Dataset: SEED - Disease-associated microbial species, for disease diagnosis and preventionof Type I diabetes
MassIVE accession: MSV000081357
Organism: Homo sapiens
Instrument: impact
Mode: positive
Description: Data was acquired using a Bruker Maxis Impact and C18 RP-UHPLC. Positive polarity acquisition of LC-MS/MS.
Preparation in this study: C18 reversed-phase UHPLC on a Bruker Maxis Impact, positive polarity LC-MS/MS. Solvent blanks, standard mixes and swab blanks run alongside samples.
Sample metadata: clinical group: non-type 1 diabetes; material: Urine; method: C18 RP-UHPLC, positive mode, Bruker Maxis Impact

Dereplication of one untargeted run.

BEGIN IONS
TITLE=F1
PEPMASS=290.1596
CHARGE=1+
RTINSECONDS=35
83.0495 82 C5H7O+
85.0290 999 C4H5O2+
98.9858 48
101.0595 398 C5H9O2+ (loss of C8H15NO4)
103.0388 35
109.0274 37
111.0442 381 C6H7O2+ (loss of C7H17NO4)
112.0489 38
114.0686 44
116.9981 38
129.0544 230 C6H9O3+ (loss of C7H15NO3)
129.0797 50
144.1017 183 C7H14NO2+ (loss of C6H10O4)
189.0075 32
213.0764 205 C10H13O5+ (loss of C3H11NO)
231.0857 106 C10H15O6+ (loss of C3H9N)
290.1598 334 precursor
END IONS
acylcarnitine; CAR 6:1;O2; C13H23NO6; [M+H]+.

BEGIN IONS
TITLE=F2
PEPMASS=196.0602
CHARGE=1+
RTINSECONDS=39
92.0494 38
107.0497 37
108.0674 48
109.0749 51
111.0445 76 C6H7O2+ (loss of C3H3NO2)
120.0436 147 C7H6NO+ (loss of C2H4O3)
121.0290 999 C7H5O2+ (loss of C2H5NO2)
121.0758 54
122.0300 56
122.0844 63
135.0442 36
135.0925 62
137.1060 80
149.1072 46
174.9838 51
177.1020 73
END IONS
Ion C9H10NO4+, likely [M+H]+ of C9H9NO4; structure open. Class: Benzene and substituted derivatives. Confidence 0.91.
Possible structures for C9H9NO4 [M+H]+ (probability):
- Salicyluric acid, O=C(O)CNC(=O)c1ccccc1O 9%
- 4-Hydroxyhippuric acid, O=C(O)CNC(=O)c1ccc(O)cc1 5%
- m-Hydroxyhippuric acid, O=C(O)CNC(=O)c1cccc(O)c1 4%
- not listed 82%

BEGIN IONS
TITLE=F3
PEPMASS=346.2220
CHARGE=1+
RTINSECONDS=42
85.0292 712 C4H5O2+
93.0689 84 C7H9+
109.1021 100 C8H13+
121.0284 92 C7H5O2+
121.0995 232 C9H13+
133.0466 91
139.1115 319 C9H15O+
144.1023 92 C7H14NO2+
149.0955 66 C10H13O+ (loss of C7H19NO5)
167.1071 213 C10H15O2+ (loss of C7H17NO4)
168.0662 119 C8H10NO3+ (loss of C9H22O3)
169.0574 66
172.0356 119
174.0118 56
181.0697 61 C6H13O6+ (loss of C11H19N)
201.0431 87
221.0313 61
227.0434 54
229.0396 68
245.0377 60
251.1268 128 C14H19O4+ (loss of C3H13NO2)
260.0455 61
269.1381 366 C14H21O5+ (loss of C3H11NO)
270.1420 68
346.2226 999 precursor
END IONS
Level 3: CAR 10:1;O2 | C17H31NO6 | [M+H]+. Only the carbons, unsaturation and extra oxygens of the chain are known.

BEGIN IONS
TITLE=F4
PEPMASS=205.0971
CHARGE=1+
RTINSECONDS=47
84.9605 117
91.0552 68 C7H7+ (loss of C4H6N2O2)
98.9867 81
115.0545 172 C9H7+ (loss of C2H6N2O2)
116.9970 40
117.0579 160
118.0652 985 C8H8N+ (*c1c[nH]c2ccccc12)
119.0688 54
130.0647 178 C9H8N+ indolylmethyl (quinolinium)
132.0455 44
132.0808 310 C9H10N+ (*Cc1c[nH]c2ccccc12)
142.0645 221 C10H8N+ (loss of CH5NO2)
143.0727 456
144.0803 435 C10H10N+ (loss of CH3NO2)
144.9911 30
145.0801 35
146.0598 999 C9H8NO+ (loss of C2H5NO)
147.0627 62
155.0609 47
159.0921 196 C10H11N2+ tryptophan immonium
160.0758 34
170.0594 183 C11H8NO+ (loss of H2O + NH3)
188.0699 168 C11H10NO2+ (loss of NH3)
END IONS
[M+H]+, C11H12N2O2, NC(Cc1c[nH]c2ccccc12)C(=O)O, Tryptophan [level 2]. Class: Organoheterocyclic compounds / Indoles and derivatives.

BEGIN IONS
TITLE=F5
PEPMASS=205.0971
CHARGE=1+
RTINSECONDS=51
84.9604 108
91.0538 61 C7H7+ (loss of C4H6N2O2)
98.9876 43
111.0435 40
115.0540 188 C9H7+ (loss of C2H6N2O2)
116.9966 41
117.0577 118
118.0650 999 C8H8N+ (*c1c[nH]c2ccccc12)
119.0676 56
130.0648 191 C9H8N+ indolylmethyl (quinolinium)
132.0451 32
132.0806 340 C9H10N+ (*Cc1c[nH]c2ccccc12)
142.0649 227 C10H8N+ (loss of CH5NO2)
143.0723 496
144.0803 460 C10H10N+ (loss of CH3NO2)
145.0812 35
146.0598 963 C9H8NO+ (loss of C2H5NO)
147.0641 65
155.0606 44
159.0914 191 C10H11N2+ tryptophan immonium
160.0761 36
170.0604 219 C11H8NO+ (loss of H2O + NH3)
171.0615 32
188.0702 163 C11H10NO2+ (loss of NH3)
END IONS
Level 2: Tryptophan | C11H12N2O2 | [M+H]+ | NC(Cc1c[nH]c2ccccc12)C(=O)O. (Organoheterocyclic compounds / Indoles and derivatives)

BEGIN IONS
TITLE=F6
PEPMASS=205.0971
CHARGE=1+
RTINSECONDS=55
84.9605 84
91.0550 93 C7H7+ (loss of C4H6N2O2)
98.9875 49
115.0537 187 C9H7+ (loss of C2H6N2O2)
116.0572 32
117.0585 156
118.0650 999 C8H8N+ (*c1c[nH]c2ccccc12)
119.0683 68
130.0648 206 C9H8N+ indolylmethyl (quinolinium)
132.0443 35
132.0811 342 C9H10N+ (*Cc1c[nH]c2ccccc12)
142.0647 228 C10H8N+ (loss of CH5NO2)
143.0726 528
144.0802 451 C10H10N+ (loss of CH3NO2)
145.0837 44
146.0599 907 C9H8NO+ (loss of C2H5NO)
147.0638 50
155.0594 62
159.0915 198 C10H11N2+ tryptophan immonium
160.0760 41
170.0594 186 C11H8NO+ (loss of H2O + NH3)
188.0698 148 C11H10NO2+ (loss of NH3)
END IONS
[M+H]+ of Tryptophan (C11H12N2O2); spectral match. NC(Cc1c[nH]c2ccccc12)C(=O)O. Compound class: Indoles and derivatives.

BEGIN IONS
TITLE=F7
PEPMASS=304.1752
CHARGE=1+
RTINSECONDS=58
85.0292 999 C4H5O2+
86.0965 115 C5H12N+
93.0718 57
95.0879 144
97.0660 149 C6H9O+
98.9877 76
115.0747 216 C6H11O2+ (loss of C8H15NO4)
125.0593 522 C7H9O2+ (loss of C7H17NO4)
126.0619 55
132.1008 90 C6H14NO2+ (loss of C8H12O4)
143.0713 197 C7H11O3+ (loss of C7H15NO3)
144.1015 162 C7H14NO2+ (loss of C7H12O4)
153.0223 99
171.0300 188
174.0215 64
174.0699 76
182.9999 74
189.0409 222 C7H9O6+ (loss of C7H17N)
193.0361 53
197.0130 55
201.0069 59
207.0559 102
215.0234 61
215.0496 52
217.0757 113
219.0207 66
227.0923 99 C11H15O5+ (loss of C3H11NO)
233.0341 84
235.0774 54
243.0280 51
245.0354 51
245.0991 78 C11H17O6+ (loss of C3H9N)
261.0509 55
279.0638 65
302.1983 123
304.1748 274 precursor
END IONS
acylcarnitine; CAR 7:1;O2; C14H25NO6; [M+H]+.

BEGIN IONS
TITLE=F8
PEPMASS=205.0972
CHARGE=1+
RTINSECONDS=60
84.9601 137
91.0544 99 C7H7+ (loss of C4H6N2O2)
98.9862 53
111.0436 49
115.0539 214 C9H7+ (loss of C2H6N2O2)
116.0569 34
116.9975 44
117.0592 143
118.0652 980 C8H8N+ (*c1c[nH]c2ccccc12)
119.0679 84
129.0538 57
130.0652 157 C9H8N+ indolylmethyl (quinolinium)
132.0434 58
132.0806 309 C9H10N+ (*Cc1c[nH]c2ccccc12)
142.0649 211 C10H8N+ (loss of CH5NO2)
143.0728 507
144.0801 492 C10H10N+ (loss of CH3NO2)
144.9932 30
145.0835 43
146.0598 999 C9H8NO+ (loss of C2H5NO)
147.0636 80
155.0621 51
159.0914 156 C10H11N2+ tryptophan immonium
160.0748 31
170.0597 194 C11H8NO+ (loss of H2O + NH3)
171.0628 30
178.0506 48
188.0709 134 C11H10NO2+ (loss of NH3)
END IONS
Neutral formula C11H12N2O2 ([M+H]+); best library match Tryptophan, SMILES c1cccc2[nH]cc(CC(N)C(=O)O)c12. Belongs to Organoheterocyclic compounds > Indoles and derivatives.

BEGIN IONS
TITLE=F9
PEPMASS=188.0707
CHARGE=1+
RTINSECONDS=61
84.9600 105
89.0381 108 C7H5+ (loss of C4H5NO2)
91.0550 132 C7H7+ (loss of C4H3NO2)
98.9869 57
111.0432 49 C6H7O2+ (loss of C5H3N)
115.0549 214 C9H7+ (loss of C2H3NO2)
116.0503 225 C8H6N+ (loss of C3H4O2)
117.0569 70
118.0646 625 C8H8N+ (loss of C3H2O2)
119.0681 80
129.0509 31
142.0639 178 C10H8N+ (loss of CH2O2)
143.0733 469
144.0439 245 C9H6NO+ (loss of C2H4O)
144.0787 202
146.0595 223 C9H8NO+ (loss of C2H2O)
155.0583 42
162.0553 999 C9H8NO2+ (loss of C2H2)
163.0575 52
170.0624 68
END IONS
The ion is C11H10NO2+. Confidence 1.00.

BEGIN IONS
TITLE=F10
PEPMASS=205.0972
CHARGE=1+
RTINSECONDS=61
84.9600 303
91.0549 69 C7H7+ (loss of C4H6N2O2)
98.9862 132
102.9709 74
111.0449 124
115.0547 206 C9H7+ (loss of C2H6N2O2)
116.9962 95
117.0616 103
118.0649 977 C8H8N+ (loss of C3H5NO2)
119.0694 70
129.0545 95
130.0645 159 C9H8N+ (loss of C2H5NO2)
132.0435 81
132.0803 265 C9H10N+ (loss of C2H3NO2)
135.0070 72
142.0651 202 C10H8N+ (loss of CH5NO2)
143.0726 443
144.0806 415 C10H10N+ (loss of CH3NO2)
144.9923 66
145.0836 63
146.0600 999 C9H8NO+ (loss of C2H5NO)
147.0645 74
155.0598 38
159.0912 175 C10H11N2+ (loss of CH2O2)
160.0768 44
163.0031 54
170.0596 194 C11H8NO+ (loss of H2O + NH3)
174.9852 41
178.0512 75
181.0132 46
188.0704 146 C11H10NO2+ (loss of NH3)
189.0761 38
END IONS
Tentative: Tryptophan (C11H12N2O2, [M+H]+), NC(Cc1c[nH]c2ccccc12)C(=O)O, or a close isomer. Compound class: Organoheterocyclic compounds / Indoles and derivatives.

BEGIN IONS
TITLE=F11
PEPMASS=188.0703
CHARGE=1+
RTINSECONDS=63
84.9596 219
89.0393 82 C7H5+ (loss of C4H5NO2)
91.0543 56 C7H7+ (loss of C4H3NO2)
98.9856 66
101.0208 31
102.9690 58
111.0439 33
115.0535 113 C9H7+ (loss of C2H3NO2)
116.0487 290 C8H6N+ (loss of C3H4O2)
116.9973 39
117.0607 62
118.0642 251 C8H8N+ (loss of C3H2O2)
134.0588 50 C8H8NO+ (loss of C3H2O)
142.0639 92 C10H8N+ (loss of CH2O2)
142.1575 35
143.0725 347
144.0448 225 C9H6NO+ (loss of C2H4O)
144.0807 71 C10H10N+ (loss of CO2)
146.0588 103 C9H8NO+ (loss of C2H2O)
155.0596 41
162.0551 999 C9H8NO2+ (loss of C2H2)
163.0559 33
170.0584 62 C11H8NO+ (loss of H2O)
END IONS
The ion is C11H10NO2+. Confidence 1.00.

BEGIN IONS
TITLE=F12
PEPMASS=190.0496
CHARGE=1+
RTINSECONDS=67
116.0490 155 C8H6N+ (loss of C2H2O3)
144.0448 165 C9H6NO+ (loss of CH2O2)
146.0606 56
162.0548 999 C9H8NO2+ (loss of CO)
163.0565 64
END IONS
[M+H]+ of Kynurenic acid (C10H7NO3); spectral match. [nH]1c(C(=O)O)cc(=O)c2ccccc12 Alternative with the same formula: 1-oxo-1,2-dihydroisoquinoline-3-carboxylic acid (O=C(O)c1cc2ccccc2c(=O)[nH]1). Belongs to Organoheterocyclic compounds > Quinolines and derivatives.

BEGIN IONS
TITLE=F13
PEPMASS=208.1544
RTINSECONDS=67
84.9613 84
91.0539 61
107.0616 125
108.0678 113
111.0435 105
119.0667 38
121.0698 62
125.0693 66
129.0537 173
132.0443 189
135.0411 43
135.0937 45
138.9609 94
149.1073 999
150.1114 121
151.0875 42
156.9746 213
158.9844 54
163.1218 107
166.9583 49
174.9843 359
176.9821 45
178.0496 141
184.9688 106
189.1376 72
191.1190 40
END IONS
No annotation.

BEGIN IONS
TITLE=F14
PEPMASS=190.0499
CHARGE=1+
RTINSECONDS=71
89.0392 40 C7H5+ (loss of C3H3NO3)
116.0494 250 C8H6N+ (loss of C2H2O3)
144.0437 256 C9H6NO+ (loss of CH2O2)
146.0605 84
162.0549 999 C9H8NO2+ (loss of CO)
163.0584 75
END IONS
Neutral formula C10H7NO3 ([M+H]+); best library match Kynurenic acid, SMILES O=C(O)c1cc(=O)c2ccccc2[nH]1. Alternative with the same formula: 1-oxo-1,2-dihydroisoquinoline-3-carboxylic acid (O=C(O)c1cc2ccccc2c(=O)[nH]1). Compound class: Organoheterocyclic compounds / Quinolines and derivatives.

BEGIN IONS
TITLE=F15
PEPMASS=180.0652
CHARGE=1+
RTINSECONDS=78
77.0403 128 C6H5+ (loss of C3H5NO3)
95.0496 172 C6H7O+ (loss of C3H3NO2)
105.0344 999 C7H5O+ (loss of C2H5NO2)
106.0381 54
139.0299 39
174.9861 38
END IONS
The ion is C9H10NO3+. Class: Benzene and substituted derivatives. Confidence 1.00.

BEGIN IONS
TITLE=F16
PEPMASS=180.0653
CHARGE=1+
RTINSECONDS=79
77.0393 162 C6H5+ (loss of C3H5NO3)
95.0497 205 C6H7O+ (loss of C3H3NO2)
105.0349 999 C7H5O+ (loss of C2H5NO2)
106.0390 55
END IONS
The ion is C9H10NO3+. Class: Benzene and substituted derivatives. Confidence 1.00.

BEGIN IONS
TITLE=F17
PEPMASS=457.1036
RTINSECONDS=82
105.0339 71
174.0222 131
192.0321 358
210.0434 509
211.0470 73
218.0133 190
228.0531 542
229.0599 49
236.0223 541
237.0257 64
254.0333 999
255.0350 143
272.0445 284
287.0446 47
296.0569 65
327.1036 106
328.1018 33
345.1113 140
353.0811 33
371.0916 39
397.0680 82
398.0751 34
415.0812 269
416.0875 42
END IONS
Unassigned.

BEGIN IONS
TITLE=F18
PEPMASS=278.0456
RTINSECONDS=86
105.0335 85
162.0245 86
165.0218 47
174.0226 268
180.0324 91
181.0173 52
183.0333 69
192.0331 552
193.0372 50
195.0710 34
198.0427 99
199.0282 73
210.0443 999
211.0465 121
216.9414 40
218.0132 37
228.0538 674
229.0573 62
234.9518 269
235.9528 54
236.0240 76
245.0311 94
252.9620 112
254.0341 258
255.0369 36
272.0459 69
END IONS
No confident match or formula.
